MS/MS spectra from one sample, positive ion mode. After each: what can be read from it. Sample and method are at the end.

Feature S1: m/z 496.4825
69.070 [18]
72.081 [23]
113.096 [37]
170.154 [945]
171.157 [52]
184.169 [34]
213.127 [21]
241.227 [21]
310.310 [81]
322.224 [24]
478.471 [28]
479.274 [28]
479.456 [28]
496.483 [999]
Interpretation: Ion C30H62N3O2+, likely [M+H]+ of C30H61N3O2; structure open. Likely class: Fatty Acyls. Elutes at 449 s.
Peak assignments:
170.154: C10H20NO+
310.310: C20H40NO+
496.483: C30H62N3O2+ (precursor)
Candidates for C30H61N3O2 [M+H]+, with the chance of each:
CCCCCCCCCCCCCCCC(=O)NCCCCNCCCNC(=O)CCCCCC (in silico), p=11%
other, p=89%

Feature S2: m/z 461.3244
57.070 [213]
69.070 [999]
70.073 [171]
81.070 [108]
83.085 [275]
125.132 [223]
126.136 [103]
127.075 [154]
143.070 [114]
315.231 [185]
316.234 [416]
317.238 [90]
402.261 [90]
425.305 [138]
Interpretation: Composition C28H45O5+; not identified further. Elutes at 453 s.
Peak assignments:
57.070: C4H9+
69.070: C5H9+
81.070: C6H9+
83.085: C6H11+
125.132: C9H17+
127.075: C7H11O2+
143.070: C7H11O3+
315.231: C21H31O2+
425.305: C28H41O3+

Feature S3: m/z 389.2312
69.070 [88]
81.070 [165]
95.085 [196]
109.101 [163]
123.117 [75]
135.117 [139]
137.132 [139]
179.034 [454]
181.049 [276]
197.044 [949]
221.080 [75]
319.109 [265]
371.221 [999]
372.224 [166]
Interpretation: Composition C23H33O5+; not identified further. Elutes at 459 s.
Peak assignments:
69.070: C5H9+
81.070: C6H9+
95.085: C7H11+
109.101: C8H13+
123.117: C9H15+
135.117: C10H15+
137.132: C10H17+
179.034: C9H7O4+
181.049: C9H9O4+
197.044: C9H9O5+
221.080: C12H13O4+
371.221: C23H31O4+

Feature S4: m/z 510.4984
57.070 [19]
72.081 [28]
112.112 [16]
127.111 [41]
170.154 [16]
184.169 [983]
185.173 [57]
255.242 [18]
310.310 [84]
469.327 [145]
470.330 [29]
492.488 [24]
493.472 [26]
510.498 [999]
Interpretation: Ion C31H64N3O2+, likely [M+H]+ of C31H63N3O2; structure open. Elutes at 466 s.
Peak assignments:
127.111: C8H15O+
184.169: C11H22NO+
310.310: C20H40NO+
510.498: C31H64N3O2+ (precursor)
Candidates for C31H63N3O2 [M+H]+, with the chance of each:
CCCCCCCCCCCCCCCC(=O)NCCCCNCCCNC(=O)CCCCCCC (in silico), p=20%
other, p=80%

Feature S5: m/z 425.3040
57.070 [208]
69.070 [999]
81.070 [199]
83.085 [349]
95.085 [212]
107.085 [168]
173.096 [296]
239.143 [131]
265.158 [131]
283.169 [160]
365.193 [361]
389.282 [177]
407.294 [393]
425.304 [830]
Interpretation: Composition C28H41O3+; not identified further. Likely class: Steroids and steroid derivatives. Elutes at 449 s.
Peak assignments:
57.070: C4H9+
69.070: C5H9+
81.070: C6H9+
83.085: C6H11+
95.085: C7H11+
107.085: C8H11+
173.096: C12H13O+
239.143: C17H19O+
265.158: C19H21O+
283.169: C19H23O2+
389.282: C28H37O+
407.294: C28H39O2+
425.304: C28H41O3+ (precursor)

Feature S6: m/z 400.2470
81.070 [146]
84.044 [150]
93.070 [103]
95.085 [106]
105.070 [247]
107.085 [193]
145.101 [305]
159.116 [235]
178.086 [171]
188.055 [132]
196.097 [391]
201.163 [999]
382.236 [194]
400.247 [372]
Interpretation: Level 3: C24H33NO4 | [M+H]+ | Altersetin or isomer | CC=CC=CC1C=CC2CC(C)CCC2C1(C)C(O)=C1C(=O)C(C(C)O)N=C1O Could also be CC=CC=CC1C=CC2CC(C)CCC2C1(C)C(=O)c1c(O)[nH]c(C(C)O)c1O. Elutes at 455 s.
Peak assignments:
81.070: C6H9+
84.044: C4H6NO+
93.070: C7H9+
95.085: C7H11+
105.070: C8H9+
107.085: C8H11+
145.101: C11H13+
159.116: C12H15+
178.086: C10H12NO2+
196.097: C10H14NO3+
201.163: C15H21+
382.236: C24H32NO3+
400.247: C24H34NO4+ (precursor)

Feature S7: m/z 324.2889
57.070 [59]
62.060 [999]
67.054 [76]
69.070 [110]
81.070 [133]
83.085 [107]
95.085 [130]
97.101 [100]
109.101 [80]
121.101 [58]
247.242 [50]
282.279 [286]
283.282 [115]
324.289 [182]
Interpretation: NAE 18:2, C20H37NO2, [M+H]+; N-acylethanolamine by its class-specific fragments. Elutes at 476 s.
Peak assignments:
57.070: C4H9+
62.060: C2H8NO+
67.054: C5H7+
69.070: C5H9+
81.070: C6H9+
83.085: C6H11+
95.085: C7H11+
97.101: C7H13+
109.101: C8H13+
247.242: C18H31+
282.279: C18H36NO+
324.289: C20H38NO2+ (precursor)

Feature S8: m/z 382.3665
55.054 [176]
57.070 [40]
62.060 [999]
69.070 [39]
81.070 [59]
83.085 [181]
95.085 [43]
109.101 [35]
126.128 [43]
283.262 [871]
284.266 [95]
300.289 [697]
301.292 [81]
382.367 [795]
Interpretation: [M+H]+ of NAE 22:1, C24H47NO2 (rule-based lipid annotation). Elutes at 461 s.
Peak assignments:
55.054: C4H7+
57.070: C4H9+
62.060: C2H8NO+
81.070: C6H9+
83.085: C6H11+
95.085: C7H11+
126.128: C8H16N+
283.262: C18H35O2+
300.289: C18H38NO2+
382.367: C24H48NO2+ (precursor)

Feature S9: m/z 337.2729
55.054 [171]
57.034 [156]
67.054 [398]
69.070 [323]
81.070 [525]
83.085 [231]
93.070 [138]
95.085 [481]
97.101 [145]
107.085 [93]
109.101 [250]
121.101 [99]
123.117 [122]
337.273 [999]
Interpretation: Composition C21H37O3+; not identified further. Elutes at 450 s.
Peak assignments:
55.054: C4H7+
57.034: C3H5O+
67.054: C5H7+
69.070: C5H9+
81.070: C6H9+
83.085: C6H11+
93.070: C7H9+
95.085: C7H11+
97.101: C7H13+
107.085: C8H11+
109.101: C8H13+
123.117: C9H15+
337.273: C21H37O3+ (precursor)

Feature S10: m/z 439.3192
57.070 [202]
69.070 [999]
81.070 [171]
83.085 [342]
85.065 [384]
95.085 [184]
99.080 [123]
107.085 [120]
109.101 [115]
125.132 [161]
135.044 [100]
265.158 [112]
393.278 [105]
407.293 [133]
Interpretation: Composition C29H43O3+; not identified further. Elutes at 477 s.
Peak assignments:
57.070: C4H9+
69.070: C5H9+
81.070: C6H9+
83.085: C6H11+
85.065: C5H9O+
95.085: C7H11+
99.080: C6H11O+
107.085: C8H11+
109.101: C8H13+
125.132: C9H17+
135.044: C8H7O2+
265.158: C19H21O+
393.278: C27H37O2+
407.293: C28H39O2+
Candidates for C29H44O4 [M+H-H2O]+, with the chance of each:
COC1C2=CC(=O)CCC2(C)C2CCC3(C)C(=C2C1O)C(O)CC3C(C)C=CC(C)C(C)C, p=16%
other, p=84%

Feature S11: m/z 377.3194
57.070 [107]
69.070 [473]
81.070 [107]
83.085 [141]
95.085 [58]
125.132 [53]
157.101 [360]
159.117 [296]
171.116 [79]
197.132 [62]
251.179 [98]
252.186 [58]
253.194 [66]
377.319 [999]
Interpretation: Composition C28H41+; not identified further. Elutes at 473 s.
Peak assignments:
57.070: C4H9+
69.070: C5H9+
81.070: C6H9+
83.085: C6H11+
95.085: C7H11+
125.132: C9H17+
157.101: C12H13+
159.117: C12H15+
171.116: C13H15+
197.132: C15H17+
251.179: C19H23+
253.194: C19H25+
377.319: C28H41+ (precursor)
Candidates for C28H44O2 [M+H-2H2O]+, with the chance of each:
CC1=C(C=CC2=CCCC3(C)C2CCC3C(C)C=CC(C)C(C)C)CC(O)CC1O, p=6%
CC(C)C(C)C=CC(C)C1CCC2C3=C(CCC21C)C1(C)CCC(O)CC1(O)C=C3 (in silico), p=5%
other, p=89%

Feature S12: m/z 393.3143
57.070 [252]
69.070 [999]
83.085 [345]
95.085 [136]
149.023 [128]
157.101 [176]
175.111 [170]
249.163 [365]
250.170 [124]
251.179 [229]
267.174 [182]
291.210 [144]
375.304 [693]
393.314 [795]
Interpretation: Composition C28H41O+; not identified further. Likely class: Steroids and steroid derivatives. Elutes at 451 s.
Peak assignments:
57.070: C4H9+
69.070: C5H9+
83.085: C6H11+
95.085: C7H11+
157.101: C12H13+
175.111: C12H15O+
249.163: C19H21+
251.179: C19H23+
267.174: C19H23O+
291.210: C22H27+
375.304: C28H39+
393.314: C28H41O+ (precursor)

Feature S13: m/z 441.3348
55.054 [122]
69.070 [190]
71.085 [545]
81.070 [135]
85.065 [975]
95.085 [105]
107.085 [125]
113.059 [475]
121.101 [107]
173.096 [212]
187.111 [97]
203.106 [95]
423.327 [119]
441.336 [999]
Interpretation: Composition C29H45O3+; not identified further. Elutes at 457 s.
Peak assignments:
55.054: C4H7+
69.070: C5H9+
71.085: C5H11+
81.070: C6H9+
85.065: C5H9O+
95.085: C7H11+
107.085: C8H11+
113.059: C6H9O2+
173.096: C12H13O+
187.111: C13H15O+
203.106: C13H15O2+
441.336: C29H45O3+ (precursor)

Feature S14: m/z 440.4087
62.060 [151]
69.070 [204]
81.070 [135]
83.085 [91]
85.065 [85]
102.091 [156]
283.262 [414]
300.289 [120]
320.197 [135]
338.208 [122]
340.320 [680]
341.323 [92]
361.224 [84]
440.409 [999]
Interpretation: Ion C27H54NO3+, likely [M+H]+ of C27H53NO3; structure open. Elutes at 450 s.
Peak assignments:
62.060: C2H8NO+
69.070: C5H9+
81.070: C6H9+
83.085: C6H11+
85.065: C5H9O+
102.091: C5H12NO+
283.262: C18H35O2+
300.289: C18H38NO2+
340.320: C21H42NO2+
440.409: C27H54NO3+ (precursor)
Candidates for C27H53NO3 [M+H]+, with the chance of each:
CCCCCCCCCCCCCCCC(=O)OCCN1C(C)(C)CC(O)CC1(C)C (in silico), p=20%
other, p=80%

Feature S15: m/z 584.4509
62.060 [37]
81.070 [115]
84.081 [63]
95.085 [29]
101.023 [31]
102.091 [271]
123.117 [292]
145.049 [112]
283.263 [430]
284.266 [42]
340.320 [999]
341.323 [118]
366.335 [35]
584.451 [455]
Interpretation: Ion C33H62NO7+, likely [M+H]+ of C33H61NO7; structure open. Likely class: Fatty Acyls. Elutes at 448 s.
Peak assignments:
81.070: C6H9+
84.081: C5H10N+
102.091: C5H12NO+
123.117: C9H15+
145.049: C6H9O4+
283.263: C18H35O2+
340.320: C21H42NO2+
584.451: C33H62NO7+ (precursor)
Candidates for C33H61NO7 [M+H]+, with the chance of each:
CCCCCCCCCCCCCCCC(=O)OCCN1C(C)(C)CC(OC(=O)CCC(=O)OCCO)CC1(C)C (in silico), p=19%
other, p=81%

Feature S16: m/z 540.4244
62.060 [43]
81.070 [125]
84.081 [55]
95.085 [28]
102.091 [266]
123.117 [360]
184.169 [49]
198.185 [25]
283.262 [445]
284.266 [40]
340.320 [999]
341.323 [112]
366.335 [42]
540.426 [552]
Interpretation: Ion C31H58NO6+, likely [M+H]+ of C31H57NO6; structure open. Likely class: Fatty Acyls. Elutes at 459 s.
Peak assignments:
62.060: C2H8NO+
81.070: C6H9+
84.081: C5H10N+
102.091: C5H12NO+
123.117: C9H15+
184.169: C11H22NO+
283.262: C18H35O2+
340.320: C21H42NO2+
366.335: C23H44NO2+
540.426: C31H58NO6+ (precursor)
Candidates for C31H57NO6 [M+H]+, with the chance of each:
CCCCCCCCCCCCCCCC(=O)OCCN1C(C)(C)CC(OC(=O)CCC(=O)O)CC1(C)C (in silico), p=23%
other, p=77%

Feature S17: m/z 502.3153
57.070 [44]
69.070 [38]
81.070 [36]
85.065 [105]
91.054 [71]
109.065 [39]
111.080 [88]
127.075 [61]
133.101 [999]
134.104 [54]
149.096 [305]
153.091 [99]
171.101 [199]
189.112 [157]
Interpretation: Level 3: C29H40O6 | [M+NH4]+ | CCCc1ccc(C2OC(C(O)CO)C3OC(c4ccc(CCC)cc4)OC(CCC)C3O2)cc1 or isomer. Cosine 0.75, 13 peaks. Elutes at 456 s.
Peak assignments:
85.065: C5H9O+
91.054: C7H7+
109.065: C7H9O+
133.101: C10H13+
149.096: C10H13O+
153.091: C9H13O2+
171.101: C9H15O3+
189.112: C9H17O4+

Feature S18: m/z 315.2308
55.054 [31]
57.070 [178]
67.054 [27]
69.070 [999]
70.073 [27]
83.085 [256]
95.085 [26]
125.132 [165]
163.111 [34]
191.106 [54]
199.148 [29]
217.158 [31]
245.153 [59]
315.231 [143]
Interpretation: Composition C21H31O2+; not identified further. Elutes at 455 s.
Peak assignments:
57.070: C4H9+
69.070: C5H9+
83.085: C6H11+
125.132: C9H17+
191.106: C12H15O2+
245.153: C16H21O2+
315.231: C21H31O2+ (precursor)

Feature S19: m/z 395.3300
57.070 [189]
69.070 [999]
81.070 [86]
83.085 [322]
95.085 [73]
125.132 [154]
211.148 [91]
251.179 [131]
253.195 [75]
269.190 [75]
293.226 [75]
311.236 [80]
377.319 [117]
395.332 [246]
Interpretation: Ion C28H43O+, likely [M+H]+ of C28H42O; structure open. Likely class: Steroids and steroid derivatives. Elutes at 473 s.
Peak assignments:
57.070: C4H9+
69.070: C5H9+
81.070: C6H9+
83.085: C6H11+
95.085: C7H11+
125.132: C9H17+
211.148: C16H19+
251.179: C19H23+
253.195: C19H25+
269.190: C19H25O+
293.226: C22H29+
311.236: C22H31O+
377.319: C28H41+
395.332: C28H43O+ (precursor)
Candidates, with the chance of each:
CC(C)C(C)C=CC(C)C1CC=C2C3=C(CCC21C)C1(C)CCC(O)CC1=CC3 as [M+H]+, p=34%
Cerevisterol, CC(C)C(C)C=CC(C)C1CCC2C3=CC(O)C4(O)CC(O)CCC4(C)C3CCC21C as [M+H-2H2O]+, p=14%
other, p=52%

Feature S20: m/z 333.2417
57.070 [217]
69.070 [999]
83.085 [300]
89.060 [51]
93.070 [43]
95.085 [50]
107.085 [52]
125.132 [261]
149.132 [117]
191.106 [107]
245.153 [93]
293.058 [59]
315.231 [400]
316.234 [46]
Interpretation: Composition C21H33O3+; not identified further. Likely class: Prenol lipids. Elutes at 455 s.
Peak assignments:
57.070: C4H9+
69.070: C5H9+
83.085: C6H11+
93.070: C7H9+
95.085: C7H11+
107.085: C8H11+
125.132: C9H17+
149.132: C11H17+
191.106: C12H15O2+
245.153: C16H21O2+
315.231: C21H31O2+

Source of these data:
Source: Alternaria
Acquired on: Q Exactive
Material: fungal culture extract
Time: 3 weeks
Method: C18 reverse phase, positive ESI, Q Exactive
Extract: ethyl acetate
Dataset: Chemical and Genetic Fungal Diversity
Tags: LCMS, ALTERNARIA
Accession: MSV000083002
